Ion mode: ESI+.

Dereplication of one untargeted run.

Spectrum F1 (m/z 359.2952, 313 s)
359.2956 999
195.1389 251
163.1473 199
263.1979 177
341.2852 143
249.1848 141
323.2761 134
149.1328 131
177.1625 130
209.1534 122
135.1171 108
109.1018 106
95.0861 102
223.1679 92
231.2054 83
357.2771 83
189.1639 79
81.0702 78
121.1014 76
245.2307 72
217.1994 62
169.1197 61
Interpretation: Composition C24H39O2+; not identified further. Class: Steroids and steroid derivatives. Possibly formed in the source. (p = 1.00).
Assigned peaks: 81.0702 = C6H9+; 95.0861 = C7H11+; 109.1018 = C8H13+; 121.1014 = C9H13+; 135.1171 = C10H15+; 149.1328 = C11H17+; 163.1473 = C12H19+; 177.1625 = C13H21+; 189.1639 = C14H21+; 195.1389 = C12H19O2+; 209.1534 = C13H21O2+; 223.1679 = C14H23O2+; 249.1848 = C16H25O2+; 341.2852 = C24H37O+ (loss of H2O); 359.2956 = precursor

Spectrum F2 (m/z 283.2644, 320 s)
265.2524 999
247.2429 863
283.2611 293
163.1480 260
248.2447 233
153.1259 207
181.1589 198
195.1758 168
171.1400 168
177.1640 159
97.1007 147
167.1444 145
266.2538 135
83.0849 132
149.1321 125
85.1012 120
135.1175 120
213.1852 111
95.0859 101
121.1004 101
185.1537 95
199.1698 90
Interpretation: Composition C18H35O2+; not identified further. (p = 1.00).
Assigned peaks: 83.0849 = C6H11+; 85.1012 = C6H13+; 95.0859 = C7H11+; 97.1007 = C7H13+; 121.1004 = C9H13+; 135.1175 = C10H15+; 149.1321 = C11H17+; 181.1589 = C12H21O+; 185.1537 = C11H21O2+ (loss of C7H14); 199.1698 = C12H23O2+ (loss of C6H12); 213.1852 = C13H25O2+ (loss of C5H10); 247.2429 = C18H31+ (loss of 2 H2O); 265.2524 = C18H33O+ (loss of H2O); 283.2611 = precursor

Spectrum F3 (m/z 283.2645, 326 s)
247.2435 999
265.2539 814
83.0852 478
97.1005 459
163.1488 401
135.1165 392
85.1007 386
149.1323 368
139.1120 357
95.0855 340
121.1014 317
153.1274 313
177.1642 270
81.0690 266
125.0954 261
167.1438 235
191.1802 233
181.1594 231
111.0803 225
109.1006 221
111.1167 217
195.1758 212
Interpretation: Composition C18H35O2+; not identified further. (p = 1.00).
Assigned peaks: 81.0690 = C6H9+; 83.0852 = C6H11+; 85.1007 = C6H13+; 95.0855 = C7H11+; 97.1005 = C7H13+; 109.1006 = C8H13+; 111.0803 = C7H11O+; 111.1167 = C8H15+; 121.1014 = C9H13+; 125.0954 = C8H13O+; 135.1165 = C10H15+; 139.1120 = C9H15O+; 149.1323 = C11H17+; 153.1274 = C10H17O+; 167.1438 = C11H19O+; 181.1594 = C12H21O+; 247.2435 = C18H31+ (loss of 2 H2O); 265.2539 = C18H33O+ (loss of H2O)

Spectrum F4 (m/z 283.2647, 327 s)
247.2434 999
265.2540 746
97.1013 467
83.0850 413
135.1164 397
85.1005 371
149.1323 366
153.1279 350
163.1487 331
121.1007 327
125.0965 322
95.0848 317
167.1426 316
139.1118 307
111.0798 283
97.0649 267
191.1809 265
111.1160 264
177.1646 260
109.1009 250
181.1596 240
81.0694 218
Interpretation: Composition C18H35O2+; not identified further. (p = 1.00).
Assigned peaks: 81.0694 = C6H9+; 83.0850 = C6H11+; 85.1005 = C6H13+; 95.0848 = C7H11+; 97.0649 = C6H9O+; 97.1013 = C7H13+; 109.1009 = C8H13+; 111.0798 = C7H11O+; 111.1160 = C8H15+; 121.1007 = C9H13+; 125.0965 = C8H13O+; 135.1164 = C10H15+; 139.1118 = C9H15O+; 149.1323 = C11H17+; 153.1279 = C10H17O+; 167.1426 = C11H19O+; 181.1596 = C12H21O+; 247.2434 = C18H31+ (loss of 2 H2O); 265.2540 = C18H33O+ (loss of H2O)

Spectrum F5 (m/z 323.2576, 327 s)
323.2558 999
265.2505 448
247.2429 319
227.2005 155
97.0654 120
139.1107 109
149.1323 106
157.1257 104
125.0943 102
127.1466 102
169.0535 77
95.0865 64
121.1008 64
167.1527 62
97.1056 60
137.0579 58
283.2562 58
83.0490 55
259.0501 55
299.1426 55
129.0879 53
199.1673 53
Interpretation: Composition C20H35O3+; not identified further. (p = 0.92).
Possible structures for C20H34O3 [M+H]+ (probability): oxiren-2-yl (Z)-octadec-9-enoate, CCCCCCCCC=CCCCCCCCC(=O)OC1=CO1 0.21; something else 0.79
Assigned peaks: 83.0490 = C5H7O+; 95.0865 = C7H11+; 97.0654 = C6H9O+; 121.1008 = C9H13+; 139.1107 = C9H15O+; 149.1323 = C11H17+; 227.2005 = C14H27O2+ (loss of C6H8O); 247.2429 = C18H31+ (loss of C2H4O3); 265.2505 = C18H33O+ (loss of C2H2O2); 323.2558 = precursor

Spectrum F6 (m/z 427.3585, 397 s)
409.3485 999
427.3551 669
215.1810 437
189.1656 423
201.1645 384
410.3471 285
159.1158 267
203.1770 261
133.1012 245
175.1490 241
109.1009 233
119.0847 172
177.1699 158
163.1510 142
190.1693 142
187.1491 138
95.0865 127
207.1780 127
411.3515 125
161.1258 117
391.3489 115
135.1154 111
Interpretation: Composition C29H47O2+; not identified further. (p = 0.94).
Assigned peaks: 95.0865 = C7H11+; 109.1009 = C8H13+; 119.0847 = C9H11+; 133.1012 = C10H13+; 159.1158 = C12H15+; 175.1490 = C13H19+; 187.1491 = C14H19+; 201.1645 = C15H21+; 409.3485 = C29H45O+ (loss of H2O); 427.3551 = precursor

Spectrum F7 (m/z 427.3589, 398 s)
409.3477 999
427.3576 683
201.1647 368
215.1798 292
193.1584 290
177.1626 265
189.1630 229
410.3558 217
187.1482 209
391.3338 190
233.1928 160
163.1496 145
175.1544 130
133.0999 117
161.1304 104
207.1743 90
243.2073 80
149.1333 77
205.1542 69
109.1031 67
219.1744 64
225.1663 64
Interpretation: Composition C29H47O2+; not identified further. (p = 1.00).
Assigned peaks: 149.1333 = C11H17+; 177.1626 = C13H21+; 187.1482 = C14H19+; 189.1630 = C14H21+; 193.1584 = C13H21O+; 201.1647 = C15H21+; 207.1743 = C14H23O+; 215.1798 = C16H23+; 219.1744 = C15H23O+; 391.3338 = C29H43+ (loss of 2 H2O); 409.3477 = C29H45O+ (loss of H2O); 410.3558 = C29H46O+•; 427.3576 = precursor

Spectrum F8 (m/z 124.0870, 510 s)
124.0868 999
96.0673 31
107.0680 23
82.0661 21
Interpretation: Likely formula C6H9N3 ([M+H]+, ion C6H10N3+). (p = 0.93).
Possible structures for C6H9N3 [M+H]+ (probability): 2-amino-4,6-dimethylpyrimidine, Cc1cc(C)nc(N)n1 0.35; 2,3,4,5-tetrahydropyridin-6-ylcyanamide, N#CNC1=NCCCC1 0.03; something else 0.62
Assigned peaks: 82.0661 = C5H8N+ (loss of CH2N2); 124.0868 = precursor

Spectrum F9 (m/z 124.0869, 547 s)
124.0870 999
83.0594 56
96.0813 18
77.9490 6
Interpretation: Composition C6H10N3+; not identified further. (p = 0.98).
Assigned peaks: 83.0594 = C4H7N2+ (loss of C2H3N); 124.0870 = precursor
